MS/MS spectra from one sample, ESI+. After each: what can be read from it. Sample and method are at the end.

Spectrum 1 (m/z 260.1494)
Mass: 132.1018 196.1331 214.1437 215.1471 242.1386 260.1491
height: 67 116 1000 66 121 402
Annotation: Likely formula C12H21NO5 ([M+H]+, ion C12H22NO5+). Class: Carboxylic acids and derivatives. Eluted at 0.7 min.
Peaks: 260.1491 = precursor; 242.1386 = C12H20NO4+ (H2O lost); 214.1437 = C11H20NO3+ (CH2O2 lost); 196.1331 = C11H18NO2+ (CH2O2 + H2O lost); 132.1018 = C6H14NO2+

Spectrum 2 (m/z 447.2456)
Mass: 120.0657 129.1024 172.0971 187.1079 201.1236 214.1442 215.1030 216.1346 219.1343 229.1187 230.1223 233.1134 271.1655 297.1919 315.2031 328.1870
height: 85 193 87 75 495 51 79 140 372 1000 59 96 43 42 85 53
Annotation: Likely formula C19H34N4O8 ([M+H]+, ion C19H35N4O8+). Eluted at 0.7 min.
Peaks: 328.1870 = C15H26N3O5+; 315.2031 = C14H27N4O4+; 271.1655 = C13H23N2O4+; 233.1134 = C9H17N2O5+; 229.1187 = C10H17N2O4+; 219.1343 = C9H19N2O4+; 216.1346 = C9H18N3O3+; 215.1030 = C9H15N2O4+; 214.1442 = C11H20NO3+; 201.1236 = C9H17N2O3+; 187.1079 = C8H15N2O3+; 172.0971 = C8H14NO3+; 120.0657 = C4H10NO3+

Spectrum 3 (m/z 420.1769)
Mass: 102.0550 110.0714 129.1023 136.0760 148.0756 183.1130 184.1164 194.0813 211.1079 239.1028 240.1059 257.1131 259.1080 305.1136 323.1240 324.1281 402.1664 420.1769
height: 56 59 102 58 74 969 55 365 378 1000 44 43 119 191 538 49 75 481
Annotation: Likely formula C20H25N3O7 ([M+H]+, ion C20H26N3O7+). Eluted at 1.0 min.
Peaks: 420.1769 = precursor; 402.1664 = C20H24N3O6+ (H2O lost); 323.1240 = C15H19N2O6+ (C5H7NO lost); 305.1136 = C15H17N2O5+; 259.1080 = C14H15N2O3+; 257.1131 = C11H17N2O5+; 239.1028 = C11H15N2O4+; 211.1079 = C10H15N2O3+; 194.0813 = C10H12NO3+; 183.1130 = C9H15N2O2+; 148.0756 = C9H10NO+; 136.0760 = C8H10NO+; 110.0714 = C5H8N3+; 102.0550 = C4H8NO2+

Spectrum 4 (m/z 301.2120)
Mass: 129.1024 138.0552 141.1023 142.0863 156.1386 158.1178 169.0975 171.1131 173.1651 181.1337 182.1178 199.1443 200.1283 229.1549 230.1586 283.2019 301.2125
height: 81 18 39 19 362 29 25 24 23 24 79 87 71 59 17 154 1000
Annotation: Likely formula C15H28N2O4 ([M+H]+, ion C15H29N2O4+). Eluted at 1.3 min.
Peaks: 301.2125 = precursor; 283.2019 = C15H27N2O3+ (H2O lost); 229.1549 = C11H21N2O3+ (C4H8O lost); 200.1283 = C10H18NO3+; 199.1443 = C10H19N2O2+; 182.1178 = C10H16NO2+; 181.1337 = C10H17N2O+; 173.1651 = C9H21N2O+; 171.1131 = C8H15N2O2+; 169.0975 = C8H13N2O2+; 158.1178 = C8H16NO2+; 156.1386 = C9H18NO+; 142.0863 = C7H12NO2+; 141.1023 = C7H13N2O+; 138.0552 = C7H8NO2+

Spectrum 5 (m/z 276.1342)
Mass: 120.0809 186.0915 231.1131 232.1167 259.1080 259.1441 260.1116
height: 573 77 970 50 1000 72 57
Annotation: The ion is C14H18N3O3+. Class: Carboxylic acids and derivatives. Eluted at 1.3 min.
Peaks: 259.1080 = C14H15N2O3+ (NH3 lost); 231.1131 = C13H15N2O2+ (CH3NO lost); 186.0915 = C12H12NO+ (C2H6N2O2 lost); 120.0809 = C8H10N+
Candidates for C14H17N3O3 [M+H]+, with the chance of each: Cyclo(S-Phe-S-Gln), NC(=O)CCC1NC(=O)C(Cc2ccccc2)NC1=O, p=30%; none of these, p=70%

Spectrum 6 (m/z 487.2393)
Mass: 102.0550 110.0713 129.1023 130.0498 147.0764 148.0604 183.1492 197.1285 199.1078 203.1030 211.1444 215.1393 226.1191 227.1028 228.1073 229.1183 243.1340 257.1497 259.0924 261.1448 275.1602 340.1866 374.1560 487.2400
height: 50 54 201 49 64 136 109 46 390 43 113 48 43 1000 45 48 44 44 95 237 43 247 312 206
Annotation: Likely formula C21H34N4O9 ([M+H]+, ion C21H35N4O9+). Eluted at 1.4 min.
Peaks: 487.2400 = precursor; 374.1560 = C15H24N3O8+; 340.1866 = C16H26N3O5+; 275.1602 = C12H23N2O5+; 261.1448 = C11H21N2O5+; 259.0924 = C10H15N2O6+; 257.1497 = C12H21N2O4+; 243.1340 = C11H19N2O4+; 229.1183 = C10H17N2O4+; 227.1028 = C10H15N2O4+; 226.1191 = C10H16N3O3+; 215.1393 = C10H19N2O3+; 211.1444 = C11H19N2O2+; 203.1030 = C8H15N2O4+; 199.1078 = C9H15N2O3+; 197.1285 = C10H17N2O2+; 183.1492 = C10H19N2O+; 148.0604 = C5H10NO4+; 147.0764 = C5H11N2O3+; 130.0498 = C5H8NO3+; 110.0713 = C5H8N3+; 102.0550 = C4H8NO2+

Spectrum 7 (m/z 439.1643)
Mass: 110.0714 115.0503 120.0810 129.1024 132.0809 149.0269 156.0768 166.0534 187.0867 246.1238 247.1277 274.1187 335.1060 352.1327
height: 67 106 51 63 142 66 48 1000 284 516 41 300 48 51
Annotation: Likely formula C19H26N4O6S ([M+H]+, ion C19H27N4O6S+). Eluted at 1.4 min.
Peaks: 352.1327 = C16H22N3O4S+ (C3H5NO2 lost); 335.1060 = C16H19N2O4S+; 274.1187 = C14H16N3O3+; 246.1238 = C13H16N3O2+; 187.0867 = C11H11N2O+; 166.0534 = C5H12NO3S+; 156.0768 = C6H10N3O2+; 149.0269 = C5H9O3S+; 132.0809 = C9H10N+; 120.0810 = C8H10N+; 115.0503 = C4H7N2O2+; 110.0714 = C5H8N3+
Candidates for C19H26N4O6S [M+H]+, with the chance of each: CS(=O)CCC(NC(=O)C(Cc1c[nH]c2ccccc12)NC(=O)C(N)CO)C(=O)O (in silico), p=17%; none of these, p=83%

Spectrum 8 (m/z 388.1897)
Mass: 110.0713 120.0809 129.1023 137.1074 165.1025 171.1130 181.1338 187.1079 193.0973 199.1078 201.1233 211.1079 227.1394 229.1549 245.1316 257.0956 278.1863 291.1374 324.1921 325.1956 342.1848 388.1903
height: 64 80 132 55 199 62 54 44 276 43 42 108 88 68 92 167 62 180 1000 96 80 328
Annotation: Likely formula C17H29N3O5S ([M+H]+, ion C17H30N3O5S+). Eluted at 1.5 min.
Peaks: 388.1903 = precursor; 342.1848 = C16H28N3O3S+ (CH2O2 lost); 324.1921 = C16H26N3O4+ (CH4OS lost); 291.1374 = C12H23N2O4S+ (C5H7NO lost); 278.1863 = C15H24N3O2+; 257.0956 = C11H17N2O3S+; 245.1316 = C11H21N2O2S+; 229.1549 = C11H21N2O3+; 227.1394 = C11H19N2O3+; 211.1079 = C10H15N2O3+; 201.1233 = C9H17N2O3+; 199.1078 = C9H15N2O3+; 193.0973 = C10H13N2O2+; 187.1079 = C8H15N2O3+; 181.1338 = C10H17N2O+; 171.1130 = C8H15N2O2+; 165.1025 = C9H13N2O+; 137.1074 = C8H13N2+; 120.0809 = C8H10N+; 110.0713 = C5H8N3+

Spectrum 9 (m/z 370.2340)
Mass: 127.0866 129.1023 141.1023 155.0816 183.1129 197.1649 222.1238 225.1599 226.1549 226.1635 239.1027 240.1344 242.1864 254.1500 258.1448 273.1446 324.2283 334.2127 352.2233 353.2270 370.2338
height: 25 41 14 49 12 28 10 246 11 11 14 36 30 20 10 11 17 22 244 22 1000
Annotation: The ion is C18H32N3O5+. Class: Carboxylic acids and derivatives. Eluted at 1.7 min.
Peaks: 370.2338 = precursor; 352.2233 = C18H30N3O4+ (H2O lost); 334.2127 = C18H28N3O3+ (2 H2O lost); 324.2283 = C17H30N3O3+ (CH2O2 lost); 273.1446 = C12H21N2O5+ (C6H11N lost); 258.1448 = C11H20N3O4+; 254.1500 = C12H20N3O3+; 242.1864 = C12H24N3O2+; 240.1344 = C11H18N3O3+; 239.1027 = C11H15N2O4+; 226.1549 = C11H20N3O2+; 225.1599 = C12H21N2O2+; 222.1238 = C11H16N3O2+; 197.1649 = C11H21N2O+; 183.1129 = C9H15N2O2+; 155.0816 = C7H11N2O2+; 141.1023 = C7H13N2O+; 127.0866 = C6H11N2O+

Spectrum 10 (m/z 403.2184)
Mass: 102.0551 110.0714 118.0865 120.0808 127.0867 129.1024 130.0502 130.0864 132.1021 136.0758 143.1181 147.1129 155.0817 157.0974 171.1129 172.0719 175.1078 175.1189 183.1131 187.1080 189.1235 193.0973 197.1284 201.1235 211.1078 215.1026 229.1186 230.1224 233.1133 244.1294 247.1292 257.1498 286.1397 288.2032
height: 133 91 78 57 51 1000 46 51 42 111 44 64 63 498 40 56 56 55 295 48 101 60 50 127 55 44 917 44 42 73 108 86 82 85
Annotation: Likely formula C17H30N4O7 ([M+H]+, ion C17H31N4O7+). Eluted at 1.7 min.
Peaks: 286.1397 = C12H20N3O5+; 257.1498 = C12H21N2O4+; 247.1292 = C10H19N2O5+; 244.1294 = C10H18N3O4+; 233.1133 = C9H17N2O5+; 229.1186 = C10H17N2O4+; 215.1026 = C9H15N2O4+; 211.1078 = C10H15N2O3+; 201.1235 = C9H17N2O3+; 197.1284 = C10H17N2O2+; 193.0973 = C10H13N2O2+; 189.1235 = C8H17N2O3+; 187.1080 = C8H15N2O3+; 183.1131 = C9H15N2O2+; 175.1189 = C6H15N4O2+; 175.1078 = C7H15N2O3+; 172.0719 = C6H10N3O3+; 171.1129 = C8H15N2O2+; 157.0974 = C7H13N2O2+; 155.0817 = C7H11N2O2+; 147.1129 = C6H15N2O2+; 143.1181 = C7H15N2O+; 136.0758 = C8H10NO+; 132.1021 = C6H14NO2+; 130.0864 = C6H12NO2+; 130.0502 = C5H8NO3+; 127.0867 = C6H11N2O+; 120.0808 = C8H10N+; 118.0865 = C5H12NO2+; 110.0714 = C5H8N3+; 102.0551 = C4H8NO2+

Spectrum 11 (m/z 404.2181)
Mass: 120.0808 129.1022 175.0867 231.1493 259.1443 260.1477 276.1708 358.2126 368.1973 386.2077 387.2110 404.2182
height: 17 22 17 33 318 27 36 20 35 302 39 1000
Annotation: Likely formula C21H29N3O5 ([M+H]+, ion C21H30N3O5+). Eluted at 1.8 min.
Peaks: 404.2182 = precursor; 386.2077 = C21H28N3O4+ (H2O lost); 368.1973 = C21H26N3O3+ (2 H2O lost); 358.2126 = C20H28N3O3+ (CH2O2 lost); 276.1708 = C15H22N3O2+; 259.1443 = C15H19N2O2+; 231.1493 = C14H19N2O+; 175.0867 = C10H11N2O+; 120.0808 = C8H10N+

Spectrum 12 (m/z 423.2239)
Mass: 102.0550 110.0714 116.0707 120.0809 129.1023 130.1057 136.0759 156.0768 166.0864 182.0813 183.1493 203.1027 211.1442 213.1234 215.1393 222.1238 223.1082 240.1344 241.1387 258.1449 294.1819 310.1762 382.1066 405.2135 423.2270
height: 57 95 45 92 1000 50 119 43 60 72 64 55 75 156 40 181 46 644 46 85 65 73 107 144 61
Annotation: Likely formula C20H30N4O6 ([M+H]+, ion C20H31N4O6+). Eluted at 1.8 min.
Peaks: 423.2270 = precursor; 405.2135 = C20H29N4O5+ (H2O lost); 310.1762 = C15H24N3O4+; 294.1819 = C15H24N3O3+; 258.1449 = C11H20N3O4+; 240.1344 = C11H18N3O3+; 223.1082 = C11H15N2O3+; 222.1238 = C11H16N3O2+; 215.1393 = C10H19N2O3+; 213.1234 = C10H17N2O3+; 211.1442 = C11H19N2O2+; 203.1027 = C8H15N2O4+; 183.1493 = C10H19N2O+; 182.0813 = C9H12NO3+; 166.0864 = C9H12NO2+; 156.0768 = C6H10N3O2+; 136.0759 = C8H10NO+; 120.0809 = C8H10N+; 116.0707 = C5H10NO2+; 110.0714 = C5H8N3+; 102.0550 = C4H8NO2+
Candidates for C20H30N4O6 [M+H]+, with the chance of each: Glu-Lys-Phe, NCCCCC(NC(=O)C(N)CCC(=O)O)C(=O)NC(Cc1ccccc1)C(=O)O, p=22%; none of these, p=78%

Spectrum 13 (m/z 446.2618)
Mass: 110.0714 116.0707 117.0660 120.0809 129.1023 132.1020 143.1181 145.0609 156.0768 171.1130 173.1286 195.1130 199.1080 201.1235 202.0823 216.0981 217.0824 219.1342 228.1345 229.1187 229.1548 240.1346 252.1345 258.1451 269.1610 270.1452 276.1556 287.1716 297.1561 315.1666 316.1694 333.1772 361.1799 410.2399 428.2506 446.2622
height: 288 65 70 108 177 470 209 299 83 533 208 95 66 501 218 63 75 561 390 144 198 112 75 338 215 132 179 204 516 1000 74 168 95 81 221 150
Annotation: Likely formula C19H35N5O7 ([M+H]+, ion C19H36N5O7+). Class: Polypeptides. Eluted at 2.0 min.
Peaks: 446.2622 = precursor; 428.2506 = C19H34N5O6+ (H2O lost); 410.2399 = C19H32N5O5+ (2 H2O lost); 333.1772 = C13H25N4O6+; 315.1666 = C13H23N4O5+; 297.1561 = C13H21N4O4+; 287.1716 = C12H23N4O4+; 276.1556 = C11H22N3O5+; 270.1452 = C12H20N3O4+; 269.1610 = C12H21N4O3+; 258.1451 = C11H20N3O4+; 252.1345 = C12H18N3O3+; 240.1346 = C11H18N3O3+; 229.1548 = C11H21N2O3+; 229.1187 = C10H17N2O4+; 228.1345 = C10H18N3O3+; 219.1342 = C9H19N2O4+; 217.0824 = C8H13N2O5+; 216.0981 = C8H14N3O4+; 202.0823 = C7H12N3O4+; 201.1235 = C9H17N2O3+; 199.1080 = C9H15N2O3+; 195.1130 = C10H15N2O2+; 173.1286 = C8H17N2O2+; 171.1130 = C8H15N2O2+; 156.0768 = C6H10N3O2+; 145.0609 = C5H9N2O3+; 143.1181 = C7H15N2O+; 132.1020 = C6H14NO2+; 120.0809 = C8H10N+; 117.0660 = C4H9N2O2+; 116.0707 = C5H10NO2+; 110.0714 = C5H8N3+

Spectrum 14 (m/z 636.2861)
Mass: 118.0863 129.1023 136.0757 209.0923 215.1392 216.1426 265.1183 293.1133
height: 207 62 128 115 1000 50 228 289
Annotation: Likely formula C29H41N5O11 ([M+H]+, ion C29H42N5O11+). Class: Polypeptides. Eluted at 2.0 min.
Peaks: 293.1133 = C14H17N2O5+; 265.1183 = C13H17N2O4+; 215.1392 = C10H19N2O3+; 209.0923 = C10H13N2O3+; 136.0757 = C8H10NO+; 118.0863 = C5H12NO2+
Candidates for C29H41N5O11 [M+H]+, with the chance of each: CC(C)C(NC(=O)C1CCCN1C(=O)C(CCC(=O)O)NC(=O)C(CCC(=O)O)NC(=O)C(N)Cc1ccc(O)cc1)C(=O)O (in silico), p=16%; none of these, p=84%

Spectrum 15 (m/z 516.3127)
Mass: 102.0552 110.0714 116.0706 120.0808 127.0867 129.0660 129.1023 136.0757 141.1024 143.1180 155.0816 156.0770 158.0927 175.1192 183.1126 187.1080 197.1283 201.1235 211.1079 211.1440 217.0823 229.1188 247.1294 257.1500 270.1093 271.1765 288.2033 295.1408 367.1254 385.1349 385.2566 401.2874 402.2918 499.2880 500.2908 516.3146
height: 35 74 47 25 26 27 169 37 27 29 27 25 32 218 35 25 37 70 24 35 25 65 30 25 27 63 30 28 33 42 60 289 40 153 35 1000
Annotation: Likely formula C22H41N7O7 ([M+H]+, ion C22H42N7O7+). Eluted at 2.2 min.
Peaks: 516.3146 = precursor; 499.2880 = C22H39N6O7+ (NH3 lost); 401.2874 = C18H37N6O4+; 385.2566 = C17H33N6O4+; 295.1408 = C13H19N4O4+; 288.2033 = C12H26N5O3+; 271.1765 = C12H23N4O3+; 257.1500 = C12H21N2O4+; 247.1294 = C10H19N2O5+; 229.1188 = C10H17N2O4+; 217.0823 = C8H13N2O5+; 211.1440 = C11H19N2O2+; 211.1079 = C10H15N2O3+; 201.1235 = C9H17N2O3+; 197.1283 = C10H17N2O2+; 187.1080 = C8H15N2O3+; 183.1126 = C9H15N2O2+; 175.1192 = C6H15N4O2+; 158.0927 = C6H12N3O2+; 156.0770 = C6H10N3O2+; 155.0816 = C7H11N2O2+; 143.1180 = C7H15N2O+; 141.1024 = C7H13N2O+; 136.0757 = C8H10NO+; 129.0660 = C5H9N2O2+; 127.0867 = C6H11N2O+; 120.0808 = C8H10N+; 116.0706 = C5H10NO2+; 110.0714 = C5H8N3+; 102.0552 = C4H8NO2+

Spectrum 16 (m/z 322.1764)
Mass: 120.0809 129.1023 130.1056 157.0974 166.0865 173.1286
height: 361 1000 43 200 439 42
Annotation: Likely formula C16H23N3O4 ([M+H]+, ion C16H24N3O4+). Eluted at 2.3 min.
Peaks: 173.1286 = C8H17N2O2+; 166.0865 = C9H12NO2+; 157.0974 = C7H13N2O2+; 120.0809 = C8H10N+

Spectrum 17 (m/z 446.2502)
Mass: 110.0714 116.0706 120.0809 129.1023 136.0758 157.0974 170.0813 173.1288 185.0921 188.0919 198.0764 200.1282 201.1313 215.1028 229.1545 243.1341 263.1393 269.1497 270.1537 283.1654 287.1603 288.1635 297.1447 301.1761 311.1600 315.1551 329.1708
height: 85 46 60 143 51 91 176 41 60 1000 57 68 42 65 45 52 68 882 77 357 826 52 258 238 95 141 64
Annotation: Likely formula C20H35N3O8 ([M+H]+, ion C20H36N3O8+). Eluted at 2.4 min.
Peaks: 329.1708 = C15H25N2O6+; 315.1551 = C14H23N2O6+; 311.1600 = C15H23N2O5+; 301.1761 = C14H25N2O5+; 297.1447 = C14H21N2O5+; 287.1603 = C13H23N2O5+; 283.1654 = C14H23N2O4+; 269.1497 = C13H21N2O4+; 243.1341 = C11H19N2O4+; 229.1545 = C11H21N2O3+; 215.1028 = C9H15N2O4+; 200.1282 = C10H18NO3+; 198.0764 = C9H12NO4+; 188.0919 = C8H14NO4+; 185.0921 = C8H13N2O3+; 173.1288 = C8H17N2O2+; 170.0813 = C8H12NO3+; 157.0974 = C7H13N2O2+; 136.0758 = C8H10NO+; 120.0809 = C8H10N+; 116.0706 = C5H10NO2+; 110.0714 = C5H8N3+

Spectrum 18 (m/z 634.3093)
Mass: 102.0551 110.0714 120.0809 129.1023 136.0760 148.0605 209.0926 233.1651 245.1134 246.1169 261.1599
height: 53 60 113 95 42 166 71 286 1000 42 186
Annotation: Likely formula C30H43N5O10 ([M+H]+, ion C30H44N5O10+). Class: Polypeptides. Eluted at 2.5 min.
Peaks: 261.1599 = C15H21N2O2+; 245.1134 = C10H17N2O5+; 233.1651 = C14H21N2O+; 209.0926 = C10H13N2O3+; 148.0605 = C5H10NO4+; 136.0760 = C8H10NO+; 120.0809 = C8H10N+; 110.0714 = C5H8N3+; 102.0551 = C4H8NO2+

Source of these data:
Source: Paraburkholderia sp. GV073
Acquired on: Q Exactive
Sample: extract: methanol-water (1:1); method: C18 reverse phase, positive mode, Q Exactive; medium: R2A; strain: Paraburkholderia sp. GV073; material: culture supernatant
Dataset: Populus trees 153 microbial isolates
MassIVE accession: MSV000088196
